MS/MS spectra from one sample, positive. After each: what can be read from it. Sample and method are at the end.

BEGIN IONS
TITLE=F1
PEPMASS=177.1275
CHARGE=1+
95.0856 411 C7H11+ (loss of C5H6O)
107.0856 161 C8H11+ (loss of C4H6O)
109.0649 227 C7H9O+ (loss of C5H8)
119.0856 289 C9H11+ (loss of C3H6O)
121.0648 180 C8H9O+ (loss of C4H8)
131.0855 203 C10H11+ (loss of C2H6O)
133.1012 196 C10H13+ (loss of C2H4O)
149.0234 194
159.1169 671 C12H15+ (loss of H2O)
177.1272 999 precursor
END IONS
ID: The ion is C12H17O+. It comes off at 380 s.

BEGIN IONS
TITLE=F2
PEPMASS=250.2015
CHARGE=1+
81.0701 208 C6H9+
97.0649 118 C6H9O+
99.0805 402 C6H11O+
101.0961 75 C6H13O+
115.0754 519 C6H11O2+
117.0910 166 C6H13O2+
157.1224 999 C9H17O2+ (loss of C3H11NO2)
176.1067 37
218.0814 42
233.1748 455 C12H25O4+ (loss of NH3)
END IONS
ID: Ion C12H28NO4+, likely [M+NH4]+ of C12H24O4; structure open. It comes off at 376 s.

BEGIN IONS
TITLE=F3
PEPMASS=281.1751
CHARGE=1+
166.0943 89
203.1068 83 C13H15O2+ (loss of C3H10O2)
207.1382 111 C13H19O2+ (loss of C3H6O2)
217.1222 78 C14H17O2+ (loss of C2H8O2)
221.1174 81 C13H17O3+ (loss of C3H8O)
221.1535 101 C14H21O2+ (loss of C2H4O2)
235.1334 72 C14H19O3+ (loss of C2H6O)
249.1487 523 C15H21O3+ (loss of CH4O)
263.1281 77
281.1746 999 precursor
END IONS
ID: The ion is C16H25O4+. It comes off at 382 s.

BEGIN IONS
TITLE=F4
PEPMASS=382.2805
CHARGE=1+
97.0649 195 C6H9O+
115.0755 999 C6H11O2+
117.0910 151 C6H13O2+
287.1282 69
301.1441 82
319.1547 82
329.1385 77
347.1490 152
347.1866 95
365.1602 141
END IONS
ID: Ion C18H40NO7+, likely [M+NH4]+ of C18H36O7; structure open. It comes off at 389 s.

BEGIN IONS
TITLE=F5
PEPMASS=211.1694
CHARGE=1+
81.0701 98 C6H9+
95.0492 139 C6H7O+
95.0855 119 C7H11+
105.0699 433 C8H9+
107.0855 999 C8H11+
119.0855 153
133.1012 183 C10H13+ (loss of C3H10O2)
135.1168 313 C10H15+ (loss of C3H8O2)
175.1481 462 C13H19+ (loss of 2 H2O)
193.1587 282 C13H21O+ (loss of H2O)
END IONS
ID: The ion is C13H23O2+. It comes off at 378 s.

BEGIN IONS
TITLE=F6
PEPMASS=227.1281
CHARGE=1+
81.0701 384 C6H9+
95.0856 470 C7H11+
107.0856 365 C8H11+
123.0805 311 C8H11O+
125.0962 468 C8H13O+
135.0804 290 C9H11O+ (loss of C3H8O3)
137.1325 994 C10H17+ (loss of C2H2O4)
149.0962 310 C10H13O+ (loss of C2H6O3)
167.1067 371 C10H15O2+ (loss of C2H4O2)
227.1278 999 precursor
END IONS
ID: The ion is C12H19O4+. It comes off at 388 s.

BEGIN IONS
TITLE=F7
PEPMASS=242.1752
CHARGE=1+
81.0700 183 C6H9+
95.0855 282 C7H11+
119.0855 198 C9H11+
133.1010 176 C10H13+
161.1324 999 C12H17+ (loss of CH7NO3)
171.1167 241 C13H15+ (loss of H9NO3)
179.1429 605 C12H19O+ (loss of CH5NO2)
189.1272 403 C13H17O+ (loss of 2 H2O + NH3)
207.1378 307 C13H19O2+ (loss of H2O + NH3)
225.1483 179 C13H21O3+ (loss of NH3)
END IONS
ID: The ion is C13H24NO3+. It comes off at 386 s.

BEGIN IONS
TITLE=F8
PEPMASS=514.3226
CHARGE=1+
81.0701 110 C6H9+
87.0442 127 C4H7O2+
89.0599 700 C4H9O2+
99.0442 999 C5H7O2+
99.0805 258 C6H11O+
133.0860 536 C6H13O3+
143.1069 99 C8H15O2+
177.1123 125 C8H17O4+
303.1812 141
497.2970 130 C23H45O11+ (loss of NH3)
END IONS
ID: Ion C23H48NO11+, likely [M+NH4]+ of C23H44O11; structure open. It comes off at 389 s.

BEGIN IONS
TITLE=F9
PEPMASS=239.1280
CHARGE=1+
85.0285 786 C4H5O2+
95.0855 442 C7H11+
107.0856 443 C8H11+
125.0961 999 C8H13O+
137.0961 810 C9H13O+
161.0962 427 C11H13O+ (loss of C2H6O3)
163.0754 376 C10H11O2+ (loss of C3H8O2)
179.1067 727 C11H15O2+ (loss of C2H4O2)
221.1173 633 C13H17O3+ (loss of H2O)
239.1276 544 precursor
END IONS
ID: Ion C13H19O4+, likely [M+H]+ of C13H18O4; structure open. It comes off at 380 s.

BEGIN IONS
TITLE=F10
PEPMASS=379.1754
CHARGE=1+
152.0705 383
255.1382 382 C17H19O2+
283.1062 429
283.1336 297 C18H19O3+ (loss of C2H8O4)
301.1437 318 C18H21O4+ (loss of C2H6O3)
315.1599 391 C19H23O4+ (loss of CH2O2 + H2O)
343.1547 343 C20H23O5+ (loss of 2 H2O)
347.1574 320
361.1653 442 C20H25O6+ (loss of H2O)
379.1749 999 precursor
END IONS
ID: Ion C20H27O7+, likely [M+H]+ of C20H26O7; structure open. It comes off at 389 s.

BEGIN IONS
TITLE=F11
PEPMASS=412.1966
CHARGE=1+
271.1330 375 C17H19O3+
299.1277 315 C18H19O4+
317.1385 511 C18H21O5+ (loss of C2H9NO3)
331.1541 562 C19H23O5+ (loss of CH7NO3)
345.1334 366 C19H21O6+ (loss of CH9NO2)
349.1647 524 C19H25O6+ (loss of CH5NO2)
359.1490 501 C20H23O6+ (loss of 2 H2O + NH3)
363.1435 415 C19H23O7+ (loss of CH7NO)
377.1595 999 C20H25O7+ (loss of H2O + NH3)
395.1694 597 C20H27O8+ (loss of NH3)
END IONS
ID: The ion is C20H30NO8+. Another ion of the same compound would help confirm this. It comes off at 389 s.

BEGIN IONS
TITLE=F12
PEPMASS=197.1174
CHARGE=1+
93.0700 82 C7H9+
107.0856 104 C8H11+ (loss of C3H6O3)
109.1013 107 C8H13+ (loss of C3H4O3)
119.0857 114 C9H11+ (loss of C2H6O3)
123.0805 999 C8H11O+ (loss of C3H6O2)
135.1169 92 C10H15+ (loss of CH2O3)
137.0962 404 C9H13O+ (loss of C2H4O2)
152.1435 668
165.0911 203 C10H13O2+ (loss of CH4O)
197.1171 77 precursor
END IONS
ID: The ion is C11H17O3+. It comes off at 390 s.

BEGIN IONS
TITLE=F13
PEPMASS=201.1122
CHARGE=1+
83.0493 218 C5H7O+
95.0856 196 C7H11+
101.0598 999 C5H9O2+
111.0441 773 C6H7O2+ (loss of C4H10O2)
123.0804 196 C8H11O+ (loss of C2H6O3)
129.0546 590 C6H9O3+ (loss of C4H8O)
147.0652 239 C6H11O4+ (loss of C4H6)
151.0754 110 C9H11O2+ (loss of CH6O2)
169.0863 134 C9H13O3+ (loss of CH4O)
201.1116 118 precursor
END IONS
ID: The ion is C10H17O4+. It comes off at 369 s.

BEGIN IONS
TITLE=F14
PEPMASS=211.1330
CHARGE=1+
85.0649 240 C5H9O+
107.0855 239 C8H11+
109.0649 464 C7H9O+
113.0597 209 C6H9O2+ (loss of C6H10O)
123.1168 146 C9H15+ (loss of C3H4O3)
135.0804 999 C9H11O+ (loss of C3H8O2)
147.1169 224 C11H15+ (loss of CH2O2 + H2O)
151.1118 530 C10H15O+ (loss of C2H4O2)
175.1118 214 C12H15O+ (loss of 2 H2O)
193.1223 244 C12H17O2+ (loss of H2O)
END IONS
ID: Ion C12H19O3+, likely [M+H]+ of C12H18O3; structure open. It comes off at 387 s.

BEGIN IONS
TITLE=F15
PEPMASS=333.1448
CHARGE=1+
240.0892 126 C14H12N2O2+•
241.0979 89 C14H13N2O2+ (loss of C3H8O3)
255.1133 368 C15H15N2O2+ (loss of C2H6O3)
256.0967 88 C15H14NO3+ (loss of C2H7NO2)
259.1083 120 C14H15N2O3+ (loss of C3H6O2)
273.1235 877 C15H17N2O3+ (loss of C2H4O2)
283.1078 311 C16H15N2O3+ (loss of CH6O2)
301.1184 999 C16H17N2O4+ (loss of CH4O)
315.1312 86
333.1416 368 precursor
END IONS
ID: Ion C17H21N2O5+, likely [M+H]+ of C17H20N2O5; structure open. It comes off at 370 s.

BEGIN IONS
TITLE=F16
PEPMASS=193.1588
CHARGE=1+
105.0699 464 C8H9+ (loss of C5H12O)
107.0855 999 C8H11+ (loss of C5H10O)
119.0491 164
119.0856 197 C9H11+ (loss of C4H10O)
120.0525 311
133.1012 271 C10H13+ (loss of C3H8O)
135.1168 269 C10H15+ (loss of C3H6O)
147.1168 132 C11H15+ (loss of C2H6O)
175.1481 350 C13H19+ (loss of H2O)
193.1589 229 precursor
END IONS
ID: The ion is C13H21O+. It comes off at 377 s.

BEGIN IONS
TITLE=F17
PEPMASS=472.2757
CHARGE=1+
87.0442 64 C4H7O2+
89.0597 41 C4H9O2+
101.0597 528 C5H9O2+
117.0546 999 C5H9O3+
133.0857 21
161.0810 119 C7H13O4+
359.1484 28
419.1692 25
437.1846 30
END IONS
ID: Ion C20H42NO11+, likely [M+NH4]+ of C20H38O11; structure open. It comes off at 368 s.

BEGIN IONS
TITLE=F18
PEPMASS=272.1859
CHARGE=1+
81.0701 389 C6H9+
159.1169 723 C12H15+
177.1275 999 C12H17O+ (loss of C2H9NO3)
179.1431 380 C12H19O+ (loss of C2H7NO3)
194.1540 474 C12H20NO+ (loss of C2H6O3)
205.1224 362 C13H17O2+ (loss of CH9NO2)
209.1536 346 C13H21O2+ (loss of CH5NO2)
219.1380 265 C14H19O2+ (loss of 2 H2O + NH3)
223.1330 298 C13H19O3+ (loss of CH7NO)
237.1487 290 C14H21O3+ (loss of H2O + NH3)
END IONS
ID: The ion is C14H26NO4+. It comes off at 372 s.

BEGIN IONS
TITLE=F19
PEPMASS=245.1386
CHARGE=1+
81.0701 176 C6H9+
83.0858 246 C6H11+
97.1012 805 C7H13+
107.0855 371 C8H11+
125.0961 999 C8H13O+
135.0804 940 C9H11O+
167.1066 187 C10H15O2+ (loss of C2H6O3)
189.1121 710 C9H17O4+ (loss of C3H4O)
227.1273 512 C12H19O4+ (loss of H2O)
245.1380 546 precursor
END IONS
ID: The ion is C12H21O5+. It comes off at 387 s.

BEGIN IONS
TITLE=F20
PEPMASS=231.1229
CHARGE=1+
79.0544 28
93.0698 29
97.0648 63 C6H9O+
121.0647 87 C8H9O+
125.0596 99 C7H9O2+
139.0752 472 C8H11O2+ (loss of C3H8O3)
149.0596 146 C9H9O2+ (loss of C2H10O3)
167.0702 999 C9H11O3+ (loss of C2H8O2)
185.0807 58 C9H13O4+ (loss of C2H6O)
199.0963 58 C10H15O4+ (loss of CH4O)
END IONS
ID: Ion C11H19O5+, likely [M+H]+ of C11H18O5; structure open. It comes off at 369 s.

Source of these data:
Source given for the study: environmental samples
MS platform: Q Exactive
Preparation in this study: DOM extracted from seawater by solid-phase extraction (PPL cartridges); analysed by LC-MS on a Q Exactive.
Setting: coral reef
Method: Q Exactive LC-MS
Material: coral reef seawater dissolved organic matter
Extract: solid-phase extraction (PPL)
Data set: DOM - Curacao Coral Reef
Keywords: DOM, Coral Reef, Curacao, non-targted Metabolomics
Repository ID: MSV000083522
